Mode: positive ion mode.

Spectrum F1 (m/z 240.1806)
86.0965 3
89.0597 4
103.0753 100 C5H11O2+ from *CCOCCOC
107.0855 1
133.0858 3
135.0804 7
147.1016 19 C7H15O3+ from *CCOCCOCCOC
169.0758 1
181.0862 2
199.0965 2
222.1852 2
223.1541 13 C10H23O5+ (loss of NH3)
Assignment: [M+NH4]+ of C10H22O5: Tetraglyme, COCCOCCOCCOCCOC. Likely class: Organooxygen compounds. Retention 228 s.
Structure candidates for C10H22O5 [M+NH4]+, most likely first: Tetraglyme, COCCOCCOCCOCCOC, p=0.96 | other, p=0.04

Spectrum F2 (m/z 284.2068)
87.0441 2
89.0598 17 C4H9O2+ (loss of C8H21NO4)
103.0754 100 C5H11O2+ (loss of C7H19NO4)
107.0493 2
117.0910 10 C6H13O2+ (loss of C6H17NO4)
133.0859 9 C6H13O3+ (loss of C6H17NO3)
147.1016 25 C7H15O3+ (loss of C5H15NO3)
161.1172 2
165.1123 2
177.1126 1
178.0976 5
191.1278 2
195.0916 8
209.1384 3
212.1183 4
267.1803 25 C12H27O6+ (loss of NH3)
Assignment: Ion C12H30NO6+, likely [M+NH4]+ of C12H26O6; structure open. Likely class: Organooxygen compounds. Retention 228 s.
Structure candidates for C12H26O6 [M+NH4]+, most likely first: 2,5,8,11,14,17-Hexaoxaoctadecane, COCCOCCOCCOCCOCCOC, p=0.30 | COCCOCCOCCOCCOCCCO, p=0.13 | COCCOCCOCCOCCOCC(C)O, p=0.04 | other, p=0.53

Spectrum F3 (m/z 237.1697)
93.0700 3
101.0598 5 C5H9O2+ (loss of C6H16O3)
103.0754 100 C5H11O2+ (loss of C6H14O3)
109.0649 3
117.0547 5 C5H9O3+ (loss of C6H16O2)
117.0910 23 C6H13O2+ (loss of C5H12O3)
121.0858 5 C5H13O3+ (loss of C6H12O2)
131.0856 3
135.0805 4
145.1012 3
149.0600 3
149.0964 4
161.1174 10 C8H17O3+ (loss of C3H8O2)
163.0753 4
173.0961 4
177.0546 6
177.0905 6
179.1282 4
191.0700 8
191.1059 7
219.0653 7
219.0993 6
Assignment: Ion C11H25O5+, likely [M+H]+ of C11H24O5; structure open. Likely class: Organooxygen compounds. Retention 228 s.

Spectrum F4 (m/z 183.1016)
79.0544 13 C6H7+ (loss of C4H8O3)
81.0700 9 C6H9+ (loss of C4H6O3)
93.0699 11 C7H9+ (loss of C3H6O3)
95.0491 10 C6H7O+ (loss of C4H8O2)
95.0855 27 C7H11+ (loss of C3H4O3)
97.0648 7 C6H9O+ (loss of C4H6O2)
99.0440 100 C5H7O2+ (loss of C5H8O)
105.0699 6 C8H9+ (loss of C2H6O3)
109.0648 9 C7H9O+ (loss of C3H6O2)
109.1011 13 C8H13+ (loss of C2H2O3)
113.9636 6
119.0855 26 C9H11+ (loss of CH2O2 + H2O)
121.0647 7 C8H9O+ (loss of C2H6O2)
123.0440 12 C7H7O2+ (loss of C3H8O)
123.0804 41 C8H11O+ (loss of C2H4O2)
125.0597 10 C7H9O2+ (loss of C3H6O)
127.0753 8 C7H11O2+ (loss of C3H4O)
137.0961 46 C9H13O+ (loss of CH2O2)
141.0909 23 C8H13O2+ (loss of C2H2O)
147.0804 11 C10H11O+ (loss of 2 H2O)
155.1066 11 C9H15O2+ (loss of CO)
165.0910 60 C10H13O2+ (loss of H2O)
Assignment: Composition C10H15O3+; not identified further. Retention 237 s.

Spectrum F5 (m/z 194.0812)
79.0544 5 C6H7+ (loss of C4H5NO3)
93.0700 2
105.0336 10 C7H5O+ (loss of C3H7NO2)
106.0652 2
107.0492 3 C7H7O+ (loss of C3H5NO2)
121.0648 9 C8H9O+ (loss of C2H3NO2)
123.0441 5 C7H7O2+ (loss of C3H5NO)
134.0600 5 C8H8NO+ (loss of C2H4O2)
135.0441 7 C8H7O2+ (loss of C2H5NO)
135.0807 3
148.0741 2
149.0235 80 C8H5O3+ (loss of C2H7N)
150.1278 2
152.1066 2
153.0911 2
162.0551 34 C9H8NO2+ (loss of CH4O)
162.1278 13
176.0694 10
176.1054 3
176.1434 12
177.0904 3
194.0813 100 C10H12NO3+ (precursor)
Assignment: Ion C10H12NO3+, likely [M+H]+ of C10H11NO3; structure open. Retention 238 s.

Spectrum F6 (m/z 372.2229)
87.0442 5 C4H7O2+
89.0598 100 C4H9O2+
103.0390 3
103.0754 4 C5H11O2+
107.0704 2
117.0547 7 C5H9O3+
131.0702 2
133.0860 76 C6H13O3+
147.1013 2
161.0812 2
177.1122 21 C8H17O4+ (loss of C7H17NO5)
195.1225 1
205.1070 5
221.1383 3
239.1490 4 C10H23O6+ (loss of C5H11NO3)
249.1332 1
283.1750 4 C12H27O7+ (loss of C3H7NO2)
327.2016 39 C14H31O8+ (loss of CH3NO)
355.1964 10 C15H31O9+ (loss of NH3)
Assignment: Ion C15H34NO9+, likely [M+NH4]+ of C15H30O9; structure open. Likely class: Carboxylic acids and derivatives. Retention 240 s.
Structure candidates for C15H30O9 [M+NH4]+, most likely first: O=C(O)CCOCCOCCOCCOCCOCCOCCO, p=0.43 | COC(=O)COCCOCCOCCOCCOCCOCCO, p=0.09 | other, p=0.48

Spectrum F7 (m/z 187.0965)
79.0544 13 C6H7+ (loss of C3H8O4)
81.0700 25 C6H9+ (loss of C3H6O4)
85.0648 1
91.0542 12 C7H7+ (loss of C2H8O4)
93.0699 1
95.0491 2
95.0855 42 C7H11+ (loss of C2H4O4)
97.0648 2
99.0804 2
101.0232 2
105.0698 16 C8H9+ (loss of CH6O4)
109.0650 3
109.0760 12
113.0595 1
123.0383 1
123.0803 100 C8H11O+ (loss of CH2O2 + H2O)
125.0597 1
127.0752 2
133.0646 2
141.0909 17 C8H13O2+ (loss of CH2O2)
151.0753 22 C9H11O2+ (loss of 2 H2O)
169.0859 11 C9H13O3+ (loss of H2O)
Assignment: Ion C9H15O4+, likely [M+H]+ of C9H14O4; structure open. Retention 240 s.

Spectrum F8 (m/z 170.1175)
79.0544 42 C6H7+ (loss of C3H9NO2)
81.0700 18 C6H9+ (loss of C3H7NO2)
83.0856 60 C6H11+ (loss of C3H5NO2)
86.0601 13 C4H8NO+ (loss of C5H8O)
91.0542 5 C7H7+ (loss of C2H9NO2)
93.0699 19 C7H9+ (loss of C2H7NO2)
97.1012 100 C7H13+ (loss of C2H3NO2)
100.0756 6 C5H10NO+ (loss of C4H6O)
100.1120 13 C6H14N+ (loss of C3H2O2)
107.0855 92 C8H11+ (loss of CH5NO2)
109.0647 48 C7H9O+ (loss of C2H7NO)
109.1011 11 C8H13+ (loss of CH3NO2)
111.0804 7 C7H11O+ (loss of C2H5NO)
117.0697 5 C9H9+ (loss of 2 H2O + NH3)
124.0836 9
124.1120 55 C8H14N+ (loss of CH2O2)
125.0960 93 C8H13O+ (loss of CH3NO)
135.0803 43 C9H11O+ (loss of H2O + NH3)
142.1226 33 C8H16NO+ (loss of CO)
152.1067 10 C9H14NO+ (loss of H2O)
153.0909 20 C9H13O2+ (loss of NH3)
170.1176 71 C9H16NO2+ (precursor)
Assignment: Composition C9H16NO2+; not identified further. Retention 240 s.
Structure candidates for C9H17NO3 [M+H-H2O]+, most likely first: 9-amino-9-oxononanoic acid, NC(=O)CCCCCCCC(=O)O, p=0.10 | other, p=0.90

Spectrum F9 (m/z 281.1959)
85.0650 3
87.0442 6 C4H7O2+ (loss of C9H22O4)
89.0598 100 C4H9O2+ (loss of C9H20O4)
99.0440 3
101.0598 6 C5H9O2+ (loss of C8H20O4)
103.0754 56 C5H11O2+ (loss of C8H18O4)
107.0703 6 C4H11O3+ (loss of C9H18O3)
109.0649 3
117.0910 7 C6H13O2+ (loss of C7H16O4)
119.0855 2
121.0649 3
137.0601 3
147.1016 23 C7H15O3+ (loss of C6H14O3)
161.1176 5 C8H17O3+ (loss of C5H12O3)
165.1123 5 C7H17O4+ (loss of C6H12O2)
205.1445 5 C10H21O4+ (loss of C3H8O2)
217.0865 3
223.1544 5 C10H23O5+ (loss of C3H6O)
235.0968 3
263.0957 4
263.1341 3
281.1983 10 C13H29O6+ (precursor)
Assignment: Ion C13H29O6+, likely [M+H]+ of C13H28O6; structure open. Likely class: Organooxygen compounds. Retention 247 s.

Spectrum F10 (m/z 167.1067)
79.0543 30 C6H7+ (loss of C4H8O2)
81.0700 28 C6H9+ (loss of C4H6O2)
84.9597 48
85.0648 83 C5H9O+ (loss of C5H6O)
91.0542 15 C7H7+ (loss of C3H8O2)
93.0698 36 C7H9+ (loss of C3H6O2)
95.0491 12 C6H7O+ (loss of C4H8O)
95.0855 14 C7H11+ (loss of C3H4O2)
97.0759 14
102.9702 12
105.0698 13 C8H9+ (loss of C2H6O2)
107.0854 100 C8H11+ (loss of C2H4O2)
109.0647 92 C7H9O+ (loss of C3H6O)
110.0837 9
121.0647 14 C8H9O+ (loss of C2H6O)
121.1011 53 C9H13+ (loss of CH2O2)
123.0803 24 C8H11O+ (loss of C2H4O)
125.0597 9 C7H9O2+ (loss of C3H6)
125.0960 38 C8H13O+ (loss of C2H2O)
131.0854 24 C10H11+ (loss of 2 H2O)
149.0961 43 C10H13O+ (loss of H2O)
167.1068 64 C10H15O2+ (precursor)
Assignment: Composition C10H15O2+; not identified further. Retention 252 s.

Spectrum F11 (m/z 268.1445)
87.0441 18
89.0598 1
94.0652 1
100.1121 6
103.0754 1
106.0652 29 C7H8N+ (loss of C9H10N2O)
110.0965 3 C7H12N+ (loss of C9H6N2O)
119.0603 4 C7H7N2+ (loss of C9H11NO)
121.0649 1
142.1227 2
145.0759 3 C9H9N2+ (loss of C7H9NO)
148.0868 1 C8H10N3+ (loss of C8H8O)
150.0914 3 C9H12NO+ (loss of C7H6N2)
159.1493 2
180.0805 1
184.1333 1
209.1650 2
212.1189 1 C13H14N3+ (loss of C3H4O)
226.1917 4
250.1339 21 C16H16N3+ (loss of H2O)
250.1806 1
268.1448 100 C16H18N3O+ (precursor)
Assignment: Ion C16H18N3O+, likely [M+H]+ of C16H17N3O; structure open. Retention 253 s.

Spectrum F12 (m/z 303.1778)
137.0232 1
153.0183 1
163.0727 16
165.0185 1
177.0884 2
195.0989 5
207.0992 1
209.1146 1
229.0495 1
239.1253 5
257.0447 1
271.1511 1 C12H24NaO5+ (loss of CH4O)
285.0397 1
303.1778 100 C13H28NaO6+ (precursor)
Assignment: Ion C13H28NaO6+, likely [M+Na]+ of C13H28O6; structure open. Likely class: Organooxygen compounds. Another ion of the same compound would help confirm this. Retention 254 s.

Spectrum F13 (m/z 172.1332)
81.0699 5 C6H9+ (loss of C3H9NO2)
83.0855 5 C6H11+ (loss of C3H7NO2)
85.0648 2
91.0541 4
93.0698 3
95.0854 7 C7H11+ (loss of C2H7NO2)
109.1011 100 C8H13+ (loss of CH5NO2)
111.0803 4 C7H11O+ (loss of C2H7NO)
119.0854 8 C9H11+ (loss of 2 H2O + NH3)
137.0960 6 C9H13O+ (loss of H2O + NH3)
155.1065 13 C9H15O2+ (loss of NH3)
157.0885 8
Assignment: Ion C9H18NO2+, likely [M+NH4]+ of C9H14O2; structure open. Retention 254 s.

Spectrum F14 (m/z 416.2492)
87.0442 6 C4H7O2+
89.0598 100 C4H9O2+
103.0391 4
103.0754 4 C5H11O2+
107.0704 2
117.0547 9 C5H9O3+
131.0704 3
133.0860 68 C6H13O3+
147.1015 2
161.0813 3
175.0979 1
177.1123 23 C8H17O4+
205.1071 7 C9H17O5+
221.1383 3
239.1491 2
249.1336 1
283.1754 4
327.2014 4
371.2281 24 C16H35O9+ (loss of CH3NO)
399.2226 8 C17H35O10+ (loss of NH3)
416.2482 1 C17H38NO10+ (precursor)
Assignment: Ion C17H38NO10+, likely [M+NH4]+ of C17H34O10; structure open. Retention 256 s.
Structure candidates for C17H34O10 [M+NH4]+, most likely first: O=COCCOCCOCCOCCOCCOCCOCCOCCO (in silico), p=0.20 | other, p=0.80

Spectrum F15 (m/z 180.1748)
79.0544 6 C6H7+ (loss of C6H15N)
81.0700 86 C6H9+ (loss of C6H13N)
83.0856 8 C6H11+ (loss of C6H11N)
97.9913 5
98.0965 10 C6H12N+ (loss of C6H10)
100.1121 57 C6H14N+ (loss of C6H8)
106.0651 3
116.0019 4
120.0807 1
121.0647 1
124.0757 1
134.0685 1
137.0603 1
137.0834 2
138.0912 3
152.0705 1
152.1063 1
162.0636 1
162.0906 3
162.1277 10
163.0388 1
180.1742 100 C12H22N+ (precursor)
Assignment: Composition C12H22N+; not identified further. Retention 259 s.

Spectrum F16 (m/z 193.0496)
91.0543 5 C7H7+ (loss of C3H2O4)
93.0699 3
95.0491 3
103.0542 4 C8H7+ (loss of C2H2O4)
105.0699 6 C8H9+ (loss of C2O4)
109.0649 3
119.0856 6
123.0805 5
133.0285 22 C8H5O2+ (loss of C2H4O2)
133.0648 4
133.1012 6
135.0805 5
147.0442 14 C9H7O2+ (loss of CH2O2)
147.0806 11
147.1168 4
151.0756 4
165.0549 4 C9H9O3+ (loss of CO)
165.0909 6
175.0391 100 C10H7O3+ (loss of H2O)
175.0731 8
175.1103 4
193.0495 92 C10H9O4+ (precursor)
Assignment: Composition C10H9O4+; not identified further. Retention 259 s.

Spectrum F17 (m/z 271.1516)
98.0713 1
163.0731 1
165.0884 100 C8H14NaO2+ (loss of C4H10O3)
179.1061 1
195.0989 21 C9H16NaO3+ (loss of C3H8O2)
207.1016 1
235.1324 1
241.1407 1
271.1516 98 C12H24NaO5+ (precursor)
Assignment: Ion C12H24NaO5+, likely [M+Na]+ of C12H24O5; structure open. Another ion of the same compound would help confirm this. Retention 261 s.

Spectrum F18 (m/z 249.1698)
75.0443 21 C3H7O2+ (loss of C9H18O3)
79.0544 2
87.0805 3
97.0649 29 C6H9O+ (loss of C6H16O4)
99.0805 2
105.0700 2
115.0754 100 C6H11O2+ (loss of C6H14O3)
117.0910 12 C6H13O2+ (loss of C6H12O3)
133.0860 6 C6H13O3+ (loss of C6H12O2)
147.0807 2
161.0598 2
161.0959 2
173.1176 3
175.0751 2
189.0542 3
189.0905 2
189.1267 2
203.0710 3
203.1054 2
231.0648 3
231.0991 3
231.1580 2
Assignment: Ion C12H25O5+, likely [M+H]+ of C12H24O5; structure open. Retention 264 s.

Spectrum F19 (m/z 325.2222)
75.0443 27 C3H7O2+
85.0649 4 C5H9O+
87.0442 8 C4H7O2+
89.0598 100 C4H9O2+
97.0649 9 C6H9O+
99.0805 7 C6H11O+
101.0598 9 C5H9O2+
103.0754 49 C5H11O2+
107.0704 4
113.0598 8 C6H9O2+
115.0754 18 C6H11O2+
117.0910 13 C6H13O2+
133.0860 61 C6H13O3+ (loss of C9H20O4)
147.1016 26 C7H15O3+ (loss of C8H18O4)
151.0965 5 C6H15O4+ (loss of C9H18O3)
161.1176 6 C8H17O3+ (loss of C7H16O4)
173.1177 8 C9H17O3+ (loss of C6H16O4)
191.1281 13 C9H19O4+ (loss of C6H14O3)
209.1390 4 C9H21O5+ (loss of C6H12O2)
267.1807 4 C12H27O6+ (loss of C3H6O)
307.1155 4
325.2220 9 C15H33O7+ (precursor)
Assignment: Ion C15H33O7+, likely [M+H]+ of C15H32O7; structure open. Retention 266 s.

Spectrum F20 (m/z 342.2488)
75.0443 3
87.0442 7 C4H7O2+
89.0598 100 C4H9O2+
101.0598 11 C5H9O2+
103.0754 66 C5H11O2+
107.0703 3
117.0910 13 C6H13O2+
131.0704 2
133.0860 37 C6H13O3+
147.1016 53 C7H15O3+ (loss of C8H21NO4)
151.0965 8 C6H15O4+ (loss of C9H21NO3)
161.1173 10 C8H17O3+ (loss of C7H19NO4)
165.1124 2
175.1331 3
191.1278 10
205.1436 8
209.1385 9 C9H21O5+ (loss of C6H15NO2)
223.1542 4
249.1697 2
267.1804 6 C12H27O6+ (loss of C3H9NO)
297.1913 2
325.2222 34 C15H33O7+ (loss of NH3)
Assignment: Ion C15H36NO7+, likely [M+NH4]+ of C15H32O7; structure open. Likely class: Organooxygen compounds. Retention 267 s.

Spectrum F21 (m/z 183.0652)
81.0699 3
93.0698 3
95.0490 75 C6H7O+ (loss of C3H4O3)
95.0854 11 C7H11+ (loss of C2O4)
99.0439 3
105.0697 3
109.0647 3
109.1011 4
113.1072 10
119.0854 8
123.0439 100 C7H7O2+ (loss of C2H4O2)
123.0801 12
125.0595 3
128.0122 3
137.0175 3
137.0959 9
140.0466 25 C7H8O3+•
141.0908 2
147.0802 3
155.0701 33 C8H11O3+ (loss of CO)
165.0908 8
183.0666 10 C9H11O4+ (precursor)
Assignment: Ion C9H11O4+, likely [M+H]+ of C9H10O4; structure open. Retention 271 s.
Structure candidates for C9H10O4 [M+H]+, most likely first: Syringaldehyde, COc1cc(C=O)cc(OC)c1O, p=0.28 | 5-hydroxy-2,4-dimethoxybenzaldehyde, COc1cc(OC)c(C=O)cc1O, p=0.03 | 4-hydroxy-2,5-dimethoxybenzaldehyde, COc1cc(C=O)c(OC)cc1O, p=0.03 | other, p=0.66

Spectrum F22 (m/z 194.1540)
85.1012 13 C6H13+ (loss of C6H7NO)
110.0600 100 C6H8NO+ (loss of C6H12)
111.0439 1
162.0547 1
176.1433 2
194.1540 16 C12H20NO+ (precursor)
Assignment: Ion C12H20NO+, likely [M+H]+ of C12H19NO; structure open. Likely class: Organonitrogen compounds. Retention 271 s.

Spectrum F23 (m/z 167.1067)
79.0543 7 C6H7+ (loss of C4H8O2)
81.0700 5 C6H9+ (loss of C4H6O2)
84.9597 10
91.0541 5 C7H7+ (loss of C3H8O2)
93.0698 16 C7H9+ (loss of C3H6O2)
95.0855 4
97.0648 3
97.0758 2
102.9702 2
105.0699 5 C8H9+ (loss of C2H6O2)
107.0854 100 C8H11+ (loss of C2H4O2)
109.0647 12 C7H9O+ (loss of C3H6O)
121.0648 2
121.1011 35 C9H13+ (loss of CH2O2)
123.0804 2
125.0599 2
125.0709 10
125.0959 5 C8H13O+ (loss of C2H2O)
131.0854 5 C10H11+ (loss of 2 H2O)
139.1116 4 C9H15O+ (loss of CO)
149.0960 18 C10H13O+ (loss of H2O)
167.1065 13 C10H15O2+ (precursor)
Assignment: Composition C10H15O2+; not identified further. Retention 273 s.

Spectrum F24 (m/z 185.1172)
79.0544 6 C6H7+ (loss of C4H10O3)
81.0700 9 C6H9+ (loss of C4H8O3)
91.0542 4
93.0699 16 C7H9+ (loss of C3H8O3)
95.0855 13 C7H11+ (loss of C3H6O3)
97.0648 9 C6H9O+ (loss of C4H8O2)
105.0699 5 C8H9+ (loss of C2H8O3)
107.0855 100 C8H11+ (loss of C2H6O3)
109.0648 12 C7H9O+ (loss of C3H8O2)
111.0441 3
111.0804 4
121.1012 94 C9H13+ (loss of CH2O2 + H2O)
123.0804 3
123.1168 4
125.0597 6 C7H9O2+ (loss of C3H8O)
125.0961 7 C8H13O+ (loss of C2H4O2)
131.0855 7 C10H11+ (loss of 3 H2O)
139.0757 3
139.1117 66 C9H15O+ (loss of CH2O2)
149.0961 28 C10H13O+ (loss of 2 H2O)
167.0705 2
167.1067 42 C10H15O2+ (loss of H2O)
Assignment: Composition C10H17O3+; not identified further. Retention 274 s.

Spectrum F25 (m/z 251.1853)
81.0700 4 C6H9+ (loss of C6H18O5)
99.0804 8 C6H11O+ (loss of C6H16O4)
105.0699 4 C8H9+ (loss of C4H18O5)
115.0753 5 C6H11O2+ (loss of C6H16O3)
117.0910 100 C6H13O2+ (loss of C6H14O3)
123.0804 4
131.0855 3
135.0805 4
135.1015 4
145.1013 4
163.0753 4
175.1329 11 C9H19O3+ (loss of C3H8O2)
177.0907 4
187.1116 4
191.0699 6
191.1062 6
205.0858 6
205.1216 5
215.1061 3
233.0806 8
233.1161 8
251.1837 19 C12H27O5+ (precursor)
Assignment: Ion C12H27O5+, likely [M+H]+ of C12H26O5; structure open. Likely class: Organooxygen compounds. Retention 277 s.

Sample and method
Source given for the study: environmental samples
MS platform: Q Exactive
Material: aerosol filter extract
Data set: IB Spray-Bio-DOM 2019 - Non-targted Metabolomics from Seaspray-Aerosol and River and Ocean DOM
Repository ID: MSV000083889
